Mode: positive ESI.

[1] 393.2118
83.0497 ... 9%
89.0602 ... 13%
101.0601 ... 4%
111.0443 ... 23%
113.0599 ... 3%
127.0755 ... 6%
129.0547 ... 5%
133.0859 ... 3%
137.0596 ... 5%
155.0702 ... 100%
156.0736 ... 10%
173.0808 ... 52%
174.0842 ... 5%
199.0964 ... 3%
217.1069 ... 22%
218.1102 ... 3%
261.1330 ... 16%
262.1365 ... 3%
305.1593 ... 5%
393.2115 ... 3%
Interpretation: Ion C18H33O9+, likely [M+H]+ of C18H32O9; structure open. Observed at 3.2 min.
Assigned peaks: m/z 393.2115 precursor; m/z 305.1593 C14H25O7+; m/z 261.1330 C12H21O6+; m/z 217.1069 C10H17O5+; m/z 137.0596 C8H9O2+; m/z 129.0547 C6H9O3+; m/z 127.0755 C7H11O2+; m/z 111.0443 C6H7O2+; m/z 101.0601 C5H9O2+; m/z 89.0602 C4H9O2+; m/z 83.0497 C5H7O+

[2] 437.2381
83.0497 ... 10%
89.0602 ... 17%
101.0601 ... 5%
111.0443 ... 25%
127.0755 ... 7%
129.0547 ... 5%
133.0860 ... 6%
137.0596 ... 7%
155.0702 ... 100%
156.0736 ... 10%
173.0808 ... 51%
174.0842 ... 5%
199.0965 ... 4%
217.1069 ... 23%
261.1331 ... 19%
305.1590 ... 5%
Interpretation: Ion C20H37O10+, likely [M+H]+ of C20H36O10; structure open. Observed at 3.3 min.
Chance of each structure for C20H36O10 [M+H]+: O=C1CCCCC(=O)OCCOCCOCCOCCOCCOCCOCCO1 (in silico) 14%; not listed 86%
Assigned peaks: m/z 305.1590 C14H25O7+; m/z 261.1331 C12H21O6+; m/z 217.1069 C10H17O5+; m/z 137.0596 C8H9O2+; m/z 133.0860 C6H13O3+; m/z 129.0547 C6H9O3+; m/z 127.0755 C7H11O2+; m/z 111.0443 C6H7O2+; m/z 101.0601 C5H9O2+; m/z 89.0602 C4H9O2+; m/z 83.0497 C5H7O+

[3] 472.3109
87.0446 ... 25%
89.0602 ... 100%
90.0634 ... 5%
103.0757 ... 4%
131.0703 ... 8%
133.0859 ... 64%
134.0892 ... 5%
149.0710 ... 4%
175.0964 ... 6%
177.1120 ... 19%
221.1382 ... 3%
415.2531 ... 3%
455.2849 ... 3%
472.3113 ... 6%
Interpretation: Ion C21H46NO10+, likely [M+NH4]+ of C21H42O10; structure open. Likely class: Organooxygen compounds. Observed at 3.2 min.
Chance of each structure for C21H42O10 [M+NH4]+: C=C(C)OCCOCCOCCOCCOCCOCCOCCOCCOCCO (in silico) 8%; CC1(C)OCCOCCOCCOCCOCCOCCOCCOCCOCCO1 (in silico) 4%; not listed 88%
Assigned peaks: m/z 472.3113 precursor; m/z 177.1120 C8H17O4+; m/z 175.0964 C8H15O4+; m/z 133.0859 C6H13O3+; m/z 131.0703 C6H11O3+; m/z 103.0757 C5H11O2+; m/z 89.0602 C4H9O2+; m/z 87.0446 C4H7O2+

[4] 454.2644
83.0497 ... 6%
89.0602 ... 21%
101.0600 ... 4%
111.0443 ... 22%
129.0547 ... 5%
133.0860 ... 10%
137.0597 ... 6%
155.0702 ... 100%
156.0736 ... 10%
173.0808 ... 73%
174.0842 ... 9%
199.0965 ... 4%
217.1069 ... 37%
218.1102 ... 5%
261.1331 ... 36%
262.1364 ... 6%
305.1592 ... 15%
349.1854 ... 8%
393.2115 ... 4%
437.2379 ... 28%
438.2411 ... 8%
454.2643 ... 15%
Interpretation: Ion C20H40NO10+, likely [M+NH4]+ of C20H36O10; structure open. Likely class: Carboxylic acids and derivatives. Observed at 3.3 min.
Chance of each structure for C20H36O10 [M+NH4]+: O=C1CCCCC(=O)OCCOCCOCCOCCOCCOCCOCCO1 (in silico) 15%; not listed 85%
Assigned peaks: m/z 454.2643 precursor; m/z 437.2379 C20H37O10+; m/z 349.1854 C16H29O8+; m/z 305.1592 C14H25O7+; m/z 261.1331 C12H21O6+; m/z 217.1069 C10H17O5+; m/z 199.0965 C10H15O4+; m/z 137.0597 C8H9O2+; m/z 133.0860 C6H13O3+; m/z 129.0547 C6H9O3+; m/z 111.0443 C6H7O2+; m/z 101.0600 C5H9O2+; m/z 89.0602 C4H9O2+; m/z 83.0497 C5H7O+

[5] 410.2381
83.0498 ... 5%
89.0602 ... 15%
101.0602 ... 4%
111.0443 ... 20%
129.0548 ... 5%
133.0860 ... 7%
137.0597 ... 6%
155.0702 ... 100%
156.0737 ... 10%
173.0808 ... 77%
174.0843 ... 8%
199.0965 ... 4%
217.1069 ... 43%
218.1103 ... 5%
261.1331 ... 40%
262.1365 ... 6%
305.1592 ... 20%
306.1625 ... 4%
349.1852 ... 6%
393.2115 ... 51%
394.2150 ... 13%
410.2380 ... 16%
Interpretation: Ion C18H36NO9+, likely [M+NH4]+ of C18H32O9; structure open. Observed at 3.3 min.
Chance of each structure for C18H32O9 [M+NH4]+: O=C1CCCCC(=O)OCCOCCOCCOCCOCCOCCO1 (in silico) 12%; not listed 88%
Assigned peaks: m/z 410.2380 precursor; m/z 393.2115 C18H33O9+; m/z 349.1852 C16H29O8+; m/z 305.1592 C14H25O7+; m/z 261.1331 C12H21O6+; m/z 217.1069 C10H17O5+; m/z 137.0597 C8H9O2+; m/z 133.0860 C6H13O3+; m/z 129.0548 C6H9O3+; m/z 111.0443 C6H7O2+; m/z 101.0602 C5H9O2+; m/z 89.0602 C4H9O2+; m/z 83.0498 C5H7O+

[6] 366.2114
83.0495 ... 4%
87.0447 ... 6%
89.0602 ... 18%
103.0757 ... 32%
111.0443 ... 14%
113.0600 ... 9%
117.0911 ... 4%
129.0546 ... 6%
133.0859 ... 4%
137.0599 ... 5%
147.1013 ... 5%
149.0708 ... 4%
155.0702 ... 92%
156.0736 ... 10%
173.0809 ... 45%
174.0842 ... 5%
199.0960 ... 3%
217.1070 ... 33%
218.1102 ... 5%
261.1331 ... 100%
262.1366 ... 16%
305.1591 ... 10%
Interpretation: Ion C16H32NO8+, likely [M+NH4]+ of C16H28O8; structure open. Observed at 3.4 min.
Assigned peaks: m/z 305.1591 C14H25O7+; m/z 261.1331 C12H21O6+; m/z 217.1070 C10H17O5+; m/z 147.1013 C7H15O3+; m/z 137.0599 C8H9O2+; m/z 133.0859 C6H13O3+; m/z 129.0546 C6H9O3+; m/z 113.0600 C6H9O2+; m/z 111.0443 C6H7O2+; m/z 103.0757 C5H11O2+; m/z 89.0602 C4H9O2+; m/z 87.0447 C4H7O2+

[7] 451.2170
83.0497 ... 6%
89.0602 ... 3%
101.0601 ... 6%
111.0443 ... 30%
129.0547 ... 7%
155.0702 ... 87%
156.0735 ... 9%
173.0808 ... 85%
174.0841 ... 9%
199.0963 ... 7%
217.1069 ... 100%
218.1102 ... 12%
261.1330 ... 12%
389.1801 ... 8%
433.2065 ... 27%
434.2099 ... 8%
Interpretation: Ion C20H35O11+, likely [M+H]+ of C20H34O11; structure open. Likely class: Carboxylic acids and derivatives. Observed at 3.3 min.
Chance of each structure for C20H34O11 [M+H]+: O=C(O)CCCCC(=O)OCCOCCOC(=O)CCCCC(=O)OCCOCCO (in silico) 8%; O=C(CCCCC(=O)OCCOCCOC(=O)CCCCC(=O)OCCO)OCCO (in silico) 6%; not listed 86%
Assigned peaks: m/z 433.2065 C20H33O10+; m/z 389.1801 C18H29O9+; m/z 261.1330 C12H21O6+; m/z 217.1069 C10H17O5+; m/z 199.0963 C10H15O4+; m/z 129.0547 C6H9O3+; m/z 111.0443 C6H7O2+; m/z 101.0601 C5H9O2+; m/z 83.0497 C5H7O+

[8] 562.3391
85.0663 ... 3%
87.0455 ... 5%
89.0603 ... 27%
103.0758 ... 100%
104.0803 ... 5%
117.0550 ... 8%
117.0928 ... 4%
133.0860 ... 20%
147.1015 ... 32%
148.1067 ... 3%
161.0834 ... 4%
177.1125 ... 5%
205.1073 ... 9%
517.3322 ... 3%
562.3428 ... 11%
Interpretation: Ion C24H52NO13+, likely [M+NH4]+ of C24H48O13; structure open. Observed at 3.1 min.
Chance of each structure for C24H48O13 [M+NH4]+: COCCOCCOCCOCCOCCOCCOCCOCCOCCOCCOCCC(=O)O 16%; COCCOCCOCCOCCOCCOCCOCCOCCOCCOCCOCC(=O)OC 15%; COCCOCCOCCOCCOCCOCCOCCOCCOCCOCCOCCOC=O (in silico) 13%; not listed 56%
Assigned peaks: m/z 562.3428 precursor; m/z 205.1073 C9H17O5+; m/z 177.1125 C8H17O4+; m/z 147.1015 C7H15O3+; m/z 133.0860 C6H13O3+; m/z 117.0550 C5H9O3+; m/z 103.0758 C5H11O2+; m/z 89.0603 C4H9O2+

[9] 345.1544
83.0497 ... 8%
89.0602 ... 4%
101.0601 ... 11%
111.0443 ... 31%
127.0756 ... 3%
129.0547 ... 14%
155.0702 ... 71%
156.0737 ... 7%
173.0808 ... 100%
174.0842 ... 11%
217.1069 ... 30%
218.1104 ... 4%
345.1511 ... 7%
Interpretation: Ion formula C16H25O8+; adduct and structure open. Observed at 3.1 min.
Assigned peaks: m/z 217.1069 C10H17O5+; m/z 129.0547 C6H9O3+; m/z 111.0443 C6H7O2+; m/z 101.0601 C5H9O2+; m/z 89.0602 C4H9O2+; m/z 83.0497 C5H7O+

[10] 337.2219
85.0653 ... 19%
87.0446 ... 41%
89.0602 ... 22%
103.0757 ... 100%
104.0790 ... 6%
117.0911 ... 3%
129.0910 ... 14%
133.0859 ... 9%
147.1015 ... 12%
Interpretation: Ion C16H33O7+, likely [M+H]+ of C16H32O7; structure open. Likely class: Organooxygen compounds. Observed at 3.1 min.
Chance of each structure for C16H32O7 [M+H]+: C=CCOCCOCCOCCOCCOCCOCCOC 45%; not listed 55%
Assigned peaks: m/z 147.1015 C7H15O3+; m/z 133.0859 C6H13O3+; m/z 129.0910 C7H13O2+; m/z 103.0757 C5H11O2+; m/z 89.0602 C4H9O2+; m/z 87.0446 C4H7O2+; m/z 85.0653 C5H9O+

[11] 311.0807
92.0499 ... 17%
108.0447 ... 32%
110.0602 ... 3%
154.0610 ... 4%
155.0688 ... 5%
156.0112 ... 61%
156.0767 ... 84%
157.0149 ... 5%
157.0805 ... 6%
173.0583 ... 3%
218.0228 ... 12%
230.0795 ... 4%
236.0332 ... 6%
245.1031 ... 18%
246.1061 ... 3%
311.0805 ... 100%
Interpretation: [M+H]+ of Sulfadimethoxine (C12H14N4O4S); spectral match. COc1cc(NS(=O)(=O)c2ccc(N)cc2)nc(OC)n1 Could also be Sulfadoxine (COc1ncnc(NS(=O)(=O)c2ccc(N)cc2)c1OC). Observed at 3.3 min.
Assigned peaks: m/z 311.0805 precursor; m/z 245.1031 C12H13N4O2+; m/z 218.0228 C6H8N3O4S+; m/z 156.0767 C6H10N3O2+; m/z 156.0112 C6H6NO2S+; m/z 154.0610 C6H8N3O2+; m/z 110.0602 C6H8NO+; m/z 108.0447 C6H6NO+; m/z 92.0499 C6H6N+

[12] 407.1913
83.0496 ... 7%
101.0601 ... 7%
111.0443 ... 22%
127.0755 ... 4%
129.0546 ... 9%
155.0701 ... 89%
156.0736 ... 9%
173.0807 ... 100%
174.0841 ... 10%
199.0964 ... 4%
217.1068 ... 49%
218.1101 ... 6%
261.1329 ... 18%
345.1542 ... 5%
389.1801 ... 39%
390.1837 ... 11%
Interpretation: Ion C18H31O10+, likely [M+H]+ of C18H30O10; structure open. Likely class: Carboxylic acids and derivatives. Observed at 3.2 min.
Assigned peaks: m/z 389.1801 C18H29O9+; m/z 345.1542 C16H25O8+; m/z 261.1329 C12H21O6+; m/z 217.1068 C10H17O5+; m/z 129.0546 C6H9O3+; m/z 111.0443 C6H7O2+; m/z 101.0601 C5H9O2+; m/z 83.0496 C5H7O+

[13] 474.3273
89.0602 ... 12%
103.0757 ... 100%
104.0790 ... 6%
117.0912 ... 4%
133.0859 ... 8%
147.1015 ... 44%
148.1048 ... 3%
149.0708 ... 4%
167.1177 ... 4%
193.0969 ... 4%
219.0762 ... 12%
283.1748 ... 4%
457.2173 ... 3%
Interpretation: Ion C21H48NO10+, likely [M+NH4]+ of C21H44O10; structure open. Likely class: Organooxygen compounds. Observed at 3.4 min.
Assigned peaks: m/z 283.1748 C12H27O7+; m/z 147.1015 C7H15O3+; m/z 133.0859 C6H13O3+; m/z 103.0757 C5H11O2+; m/z 89.0602 C4H9O2+

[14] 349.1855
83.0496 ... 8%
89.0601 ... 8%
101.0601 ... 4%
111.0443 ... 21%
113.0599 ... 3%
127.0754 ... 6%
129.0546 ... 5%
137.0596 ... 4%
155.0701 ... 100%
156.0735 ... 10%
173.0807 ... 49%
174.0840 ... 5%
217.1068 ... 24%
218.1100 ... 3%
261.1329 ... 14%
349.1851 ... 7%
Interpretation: Ion C16H29O8+, likely [M+H]+ of C16H28O8; structure open. Observed at 3.1 min.
Assigned peaks: m/z 349.1851 precursor; m/z 261.1329 C12H21O6+; m/z 217.1068 C10H17O5+; m/z 129.0546 C6H9O3+; m/z 127.0754 C7H11O2+; m/z 111.0443 C6H7O2+; m/z 89.0601 C4H9O2+; m/z 83.0496 C5H7O+

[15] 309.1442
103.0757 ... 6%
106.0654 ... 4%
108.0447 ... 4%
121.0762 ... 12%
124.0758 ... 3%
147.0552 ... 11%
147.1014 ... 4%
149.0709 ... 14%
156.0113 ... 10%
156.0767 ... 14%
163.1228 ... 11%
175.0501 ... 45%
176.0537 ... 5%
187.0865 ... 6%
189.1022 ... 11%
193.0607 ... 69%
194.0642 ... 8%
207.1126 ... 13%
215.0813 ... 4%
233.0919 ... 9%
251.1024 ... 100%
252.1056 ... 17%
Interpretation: Ion C15H21N2O5+, likely [M+H]+ of C15H20N2O5; structure open. Observed at 3.4 min.
Assigned peaks: m/z 251.1024 C12H15N2O4+; m/z 233.0919 C12H13N2O3+; m/z 215.0813 C12H11N2O2+; m/z 207.1126 C11H15N2O2+; m/z 193.0607 C9H9N2O3+; m/z 189.1022 C11H13N2O+; m/z 187.0865 C11H11N2O+; m/z 175.0501 C9H7N2O2+; m/z 163.1228 C10H15N2+; m/z 149.0709 C8H9N2O+; m/z 147.0552 C8H7N2O+; m/z 121.0762 C7H9N2+; m/z 106.0654 C7H8N+; m/z 103.0757 C5H11O2+

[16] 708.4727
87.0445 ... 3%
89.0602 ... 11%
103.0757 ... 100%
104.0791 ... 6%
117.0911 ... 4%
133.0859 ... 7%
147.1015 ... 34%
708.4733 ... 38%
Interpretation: Ion formula C32H70NO15+; adduct and structure open. Observed at 3.3 min.
Assigned peaks: m/z 708.4733 precursor; m/z 147.1015 C7H15O3+; m/z 133.0859 C6H13O3+; m/z 117.0911 C6H13O2+; m/z 103.0757 C5H11O2+; m/z 89.0602 C4H9O2+

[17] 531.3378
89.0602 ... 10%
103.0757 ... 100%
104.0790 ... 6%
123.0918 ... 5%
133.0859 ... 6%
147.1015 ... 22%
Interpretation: Ion formula C24H51O12+; adduct and structure open. Observed at 3.1 min.
Assigned peaks: m/z 147.1015 C7H15O3+; m/z 133.0859 C6H13O3+; m/z 103.0757 C5H11O2+; m/z 89.0602 C4H9O2+

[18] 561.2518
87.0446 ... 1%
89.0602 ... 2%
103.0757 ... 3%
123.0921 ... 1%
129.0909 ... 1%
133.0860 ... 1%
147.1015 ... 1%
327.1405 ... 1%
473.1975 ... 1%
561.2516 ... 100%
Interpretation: Ion C24H42NaO13+, likely [M+Na]+ of C24H42O13; structure open. This ion alone may not settle the call. Observed at 3.5 min.
Assigned peaks: m/z 561.2516 precursor; m/z 327.1405 C14H24NaO7+; m/z 147.1015 C7H15O3+; m/z 133.0860 C6H13O3+; m/z 129.0909 C7H13O2+; m/z 103.0757 C5H11O2+; m/z 89.0602 C4H9O2+; m/z 87.0446 C4H7O2+

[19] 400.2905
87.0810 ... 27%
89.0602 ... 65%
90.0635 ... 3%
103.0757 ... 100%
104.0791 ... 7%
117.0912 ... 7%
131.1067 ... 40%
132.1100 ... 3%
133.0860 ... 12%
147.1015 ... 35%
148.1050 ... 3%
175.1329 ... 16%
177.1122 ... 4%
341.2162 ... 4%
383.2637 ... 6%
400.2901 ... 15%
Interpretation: Ion C18H42NO8+, likely [M+NH4]+ of C18H38O8; structure open. Likely class: Organooxygen compounds. Observed at 3.4 min.
Chance of each structure for C18H38O8 [M+NH4]+: CCCOCCOCCOCCOCCOCCOCCOCCOC 30%; COCCOCCOCCOCCOCCOCCOCCOC(C)C 9%; not listed 61%
Assigned peaks: m/z 400.2901 precursor; m/z 383.2637 C18H39O8+; m/z 341.2162 C15H33O8+; m/z 177.1122 C8H17O4+; m/z 175.1329 C9H19O3+; m/z 147.1015 C7H15O3+; m/z 133.0860 C6H13O3+; m/z 131.1067 C7H15O2+; m/z 117.0912 C6H13O2+; m/z 103.0757 C5H11O2+; m/z 89.0602 C4H9O2+; m/z 87.0810 C5H11O+

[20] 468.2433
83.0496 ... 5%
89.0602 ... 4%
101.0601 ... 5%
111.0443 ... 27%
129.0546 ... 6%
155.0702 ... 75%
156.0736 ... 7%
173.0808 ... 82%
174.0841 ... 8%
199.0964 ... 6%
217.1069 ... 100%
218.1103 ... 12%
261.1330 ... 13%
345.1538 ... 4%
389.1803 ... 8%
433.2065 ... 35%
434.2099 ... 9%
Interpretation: Ion C20H38NO11+, likely [M+NH4]+ of C20H34O11; structure open. Likely class: Carboxylic acids and derivatives. Observed at 3.3 min.
Chance of each structure for C20H34O11 [M+NH4]+: O=C(O)CCCCC(=O)OCCOCCOCCOCCOC(=O)CCCCC(=O)O 7%; O=C(CCCCC(=O)OCCOCCOC(=O)CCCCC(=O)OCCO)OCCO (in silico) 5%; not listed 88%
Assigned peaks: m/z 433.2065 C20H33O10+; m/z 389.1803 C18H29O9+; m/z 261.1330 C12H21O6+; m/z 217.1069 C10H17O5+; m/z 199.0964 C10H15O4+; m/z 129.0546 C6H9O3+; m/z 111.0443 C6H7O2+; m/z 101.0601 C5H9O2+; m/z 83.0496 C5H7O+

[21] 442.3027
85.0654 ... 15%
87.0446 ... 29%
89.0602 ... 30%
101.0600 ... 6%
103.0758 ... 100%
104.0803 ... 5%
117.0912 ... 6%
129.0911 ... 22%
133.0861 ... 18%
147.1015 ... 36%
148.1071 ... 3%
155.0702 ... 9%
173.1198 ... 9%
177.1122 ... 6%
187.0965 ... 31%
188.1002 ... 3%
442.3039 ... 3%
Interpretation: Ion C20H44NO9+, likely [M+NH4]+ of C20H40O9; structure open. Likely class: Organooxygen compounds. Observed at 3.3 min.
Chance of each structure for C20H40O9 [M+NH4]+: C=CCOCCOCCOCCOCCOCCOCCOCCOCCOC 44%; COCCOCCOCCOCCOCCOCCOCCC(=O)OC(C)(C)C 4%; C=C(C)OCCOCCOCCOCCOCCOCCOCCOCCOC (in silico) 3%; not listed 49%
Assigned peaks: m/z 442.3039 precursor; m/z 187.0965 C9H15O4+; m/z 177.1122 C8H17O4+; m/z 147.1015 C7H15O3+; m/z 133.0861 C6H13O3+; m/z 129.0911 C7H13O2+; m/z 117.0912 C6H13O2+; m/z 103.0758 C5H11O2+; m/z 101.0600 C5H9O2+; m/z 89.0602 C4H9O2+; m/z 87.0446 C4H7O2+; m/z 85.0654 C5H9O+

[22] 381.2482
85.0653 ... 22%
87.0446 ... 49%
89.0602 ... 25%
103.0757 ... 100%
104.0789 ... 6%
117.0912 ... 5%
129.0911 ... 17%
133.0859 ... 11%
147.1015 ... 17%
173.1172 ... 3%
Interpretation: Ion C18H37O8+, likely [M+H]+ of C18H36O8; structure open. Likely class: Organooxygen compounds. Observed at 3.2 min.
Chance of each structure for C18H36O8 [M+H]+: C=CCOCCOCCOCCOCCOCCOCCOCCOC 43%; C=C(C)OCCOCCOCCOCCOCCOCCOCCOC (in silico) 3%; not listed 54%
Assigned peaks: m/z 147.1015 C7H15O3+; m/z 133.0859 C6H13O3+; m/z 129.0911 C7H13O2+; m/z 117.0912 C6H13O2+; m/z 103.0757 C5H11O2+; m/z 89.0602 C4H9O2+; m/z 87.0446 C4H7O2+; m/z 85.0653 C5H9O+

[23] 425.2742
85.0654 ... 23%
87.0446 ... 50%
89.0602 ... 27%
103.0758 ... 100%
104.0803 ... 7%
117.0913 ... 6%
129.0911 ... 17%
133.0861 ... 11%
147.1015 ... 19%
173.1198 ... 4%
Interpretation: Ion C20H41O9+, likely [M+H]+ of C20H40O9; structure open. Likely class: Organooxygen compounds. Observed at 3.4 min.
Chance of each structure for C20H40O9 [M+H]+: C=CCOCCOCCOCCOCCOCCOCCOCCOCCOC 47%; C=C(C)OCCOCCOCCOCCOCCOCCOCCOCCOC (in silico) 3%; not listed 50%
Assigned peaks: m/z 147.1015 C7H15O3+; m/z 133.0861 C6H13O3+; m/z 129.0911 C7H13O2+; m/z 117.0913 C6H13O2+; m/z 103.0758 C5H11O2+; m/z 89.0602 C4H9O2+; m/z 87.0446 C4H7O2+; m/z 85.0654 C5H9O+

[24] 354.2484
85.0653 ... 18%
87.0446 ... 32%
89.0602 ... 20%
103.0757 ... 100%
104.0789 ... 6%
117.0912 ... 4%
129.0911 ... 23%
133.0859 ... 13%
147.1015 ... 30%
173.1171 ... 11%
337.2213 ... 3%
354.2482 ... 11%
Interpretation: Ion C16H36NO7+, likely [M+NH4]+ of C16H32O7; structure open. Likely class: Organooxygen compounds. Observed at 3.1 min.
Assigned peaks: m/z 354.2482 precursor; m/z 173.1171 C9H17O3+; m/z 147.1015 C7H15O3+; m/z 133.0859 C6H13O3+; m/z 129.0911 C7H13O2+; m/z 103.0757 C5H11O2+; m/z 89.0602 C4H9O2+; m/z 87.0446 C4H7O2+; m/z 85.0653 C5H9O+

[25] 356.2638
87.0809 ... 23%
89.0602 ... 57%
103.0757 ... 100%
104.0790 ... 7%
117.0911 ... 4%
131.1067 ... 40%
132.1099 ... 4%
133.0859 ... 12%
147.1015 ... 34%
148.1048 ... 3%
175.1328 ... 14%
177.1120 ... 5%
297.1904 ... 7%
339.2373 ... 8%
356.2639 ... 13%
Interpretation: Ion C16H38NO7+, likely [M+NH4]+ of C16H34O7; structure open. Likely class: Organooxygen compounds. Observed at 3.4 min.
Chance of each structure for C16H34O7 [M+NH4]+: CCCOCCOCCOCCOCCOCCOCCOC 26%; COCCOCCOCCOCCOCCOCCOC(C)C 12%; not listed 62%
Assigned peaks: m/z 356.2639 precursor; m/z 339.2373 C16H35O7+; m/z 297.1904 C13H29O7+; m/z 177.1120 C8H17O4+; m/z 175.1328 C9H19O3+; m/z 147.1015 C7H15O3+; m/z 133.0859 C6H13O3+; m/z 131.1067 C7H15O2+; m/z 117.0911 C6H13O2+; m/z 103.0757 C5H11O2+; m/z 89.0602 C4H9O2+; m/z 87.0809 C5H11O+

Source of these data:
Source: Homo sapiens
Acquired on: Q Exactive
Study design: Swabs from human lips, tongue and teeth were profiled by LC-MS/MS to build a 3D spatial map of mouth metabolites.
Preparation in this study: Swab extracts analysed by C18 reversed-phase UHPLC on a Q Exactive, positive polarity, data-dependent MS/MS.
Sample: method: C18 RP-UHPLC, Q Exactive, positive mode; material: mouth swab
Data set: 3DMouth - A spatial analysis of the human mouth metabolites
Tags: Human, Swab, Mouth, Teeth
